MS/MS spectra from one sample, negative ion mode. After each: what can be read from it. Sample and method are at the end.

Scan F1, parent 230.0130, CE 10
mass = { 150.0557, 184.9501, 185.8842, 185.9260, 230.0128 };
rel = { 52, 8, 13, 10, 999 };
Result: C8H8NO5S-; most likely C8H9NO5S as [M-H]-. No structure assigned. Estimated probability 0.93.
Candidates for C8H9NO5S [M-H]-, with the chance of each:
  Paracetamol sulfate, CC(=O)Nc1ccc(OS(=O)(=O)O)cc1: 0.32
  3-acetyl-5-amino-2-hydroxybenzenesulfonic acid, CC(=O)c1cc(N)cc(S(=O)(=O)O)c1O: 0.03
  something else: 0.65
Assigned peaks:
  230.0128 = C8H8NO5S- (precursor)
  150.0557 = C8H8NO2- (loss of SO3)

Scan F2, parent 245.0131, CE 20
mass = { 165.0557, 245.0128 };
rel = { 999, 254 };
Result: C9H9O6S-; most likely C9H10O6S as [M-H]-. No structure assigned. Estimated probability 0.99.
Assigned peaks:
  245.0128 = C9H9O6S- (precursor)
  165.0557 = C9H9O3- (loss of SO3)

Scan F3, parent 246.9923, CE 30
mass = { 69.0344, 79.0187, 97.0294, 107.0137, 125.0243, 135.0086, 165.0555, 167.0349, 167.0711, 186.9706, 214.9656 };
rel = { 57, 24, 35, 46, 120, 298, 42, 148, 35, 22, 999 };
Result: C8H7O7S-; most likely C8H8O7S as [M-H]-. No structure assigned. Estimated probability 0.98.
Candidates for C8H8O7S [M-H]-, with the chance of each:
  COC(=O)c1cc(OS(=O)(=O)O)ccc1O (in silico): 0.14
  3,4-dihydroxy-5-methoxycarbonylbenzenesulfonic acid, COC(=O)c1cc(S(=O)(=O)O)cc(O)c1O: 0.06
  something else: 0.80
Assigned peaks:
  167.0349 = C8H7O4- (loss of SO3)
  125.0243 = C6H5O3-
  69.0344 = C4H5O-

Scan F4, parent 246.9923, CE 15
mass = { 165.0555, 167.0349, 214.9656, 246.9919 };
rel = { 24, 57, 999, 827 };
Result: C8H7O7S-; most likely C8H8O7S as [M-H]-. No structure assigned. Estimated probability 0.98.
Candidates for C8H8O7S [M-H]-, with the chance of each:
  COC(=O)c1cc(OS(=O)(=O)O)ccc1O (in silico): 0.14
  3,4-dihydroxy-5-methoxycarbonylbenzenesulfonic acid, COC(=O)c1cc(S(=O)(=O)O)cc(O)c1O: 0.06
  something else: 0.80
Assigned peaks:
  246.9919 = C8H7O7S- (precursor)
  167.0349 = C8H7O4- (loss of SO3)

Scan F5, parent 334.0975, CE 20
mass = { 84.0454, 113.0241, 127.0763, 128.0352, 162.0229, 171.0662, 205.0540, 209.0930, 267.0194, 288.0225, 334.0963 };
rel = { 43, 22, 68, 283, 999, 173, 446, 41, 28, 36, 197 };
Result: The ion is C13H20NO7S-. Class: Carboxylic acids and derivatives. Estimated probability 0.99.
Assigned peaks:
  334.0963 = C13H20NO7S- (precursor)
  205.0540 = C8H13O4S-
  171.0662 = C8H11O4-
  162.0229 = C5H8NO3S-
  128.0352 = C5H6NO3-
  127.0763 = C7H11O2-
  84.0454 = C4H6NO-

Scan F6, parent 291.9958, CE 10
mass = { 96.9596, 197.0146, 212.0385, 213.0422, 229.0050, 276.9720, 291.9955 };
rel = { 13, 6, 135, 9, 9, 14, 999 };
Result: C9H10NO6S2-; most likely C9H11NO6S2 as [M-H]-. No structure assigned. Estimated probability 0.91.
Assigned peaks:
  291.9955 = C9H10NO6S2- (precursor)
  276.9720 = C8H7NO6S2-•
  212.0385 = C9H10NO3S- (loss of SO3)
  96.9596 = HO4S-

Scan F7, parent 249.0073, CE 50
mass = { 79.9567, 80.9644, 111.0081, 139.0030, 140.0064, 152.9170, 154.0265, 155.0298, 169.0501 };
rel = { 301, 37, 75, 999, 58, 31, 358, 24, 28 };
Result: C8H9O7S-; most likely C8H10O7S as [M-H]-. No structure assigned. Estimated probability 0.98.
Assigned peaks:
  154.0265 = C7H6O4-•
  111.0081 = C5H3O3-

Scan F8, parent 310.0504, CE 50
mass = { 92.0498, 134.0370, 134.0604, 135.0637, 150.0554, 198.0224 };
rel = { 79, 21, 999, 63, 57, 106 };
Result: C12H12N3O5S-; most likely C12H13N3O5S as [M-H]-. No structure assigned. Class: Benzene and substituted derivatives. Estimated probability 0.97.
Candidates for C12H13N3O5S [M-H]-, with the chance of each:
  N4-acetyl-5-hydroxysulfamethoxazole*, CC(=O)Nc1ccc(S(=O)(=O)Nc2cc(CO)on2)cc1: 0.36
  COc1cc(NS(=O)(=O)c2ccc(NC(C)=O)cc2)no1 (in silico): 0.03
  something else: 0.61
Assigned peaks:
  198.0224 = C8H8NO3S-
  150.0554 = C8H8NO2-
  134.0604 = C8H8NO-
  92.0498 = C6H6N-

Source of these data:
Source given for the study: Homo sapiens
Project: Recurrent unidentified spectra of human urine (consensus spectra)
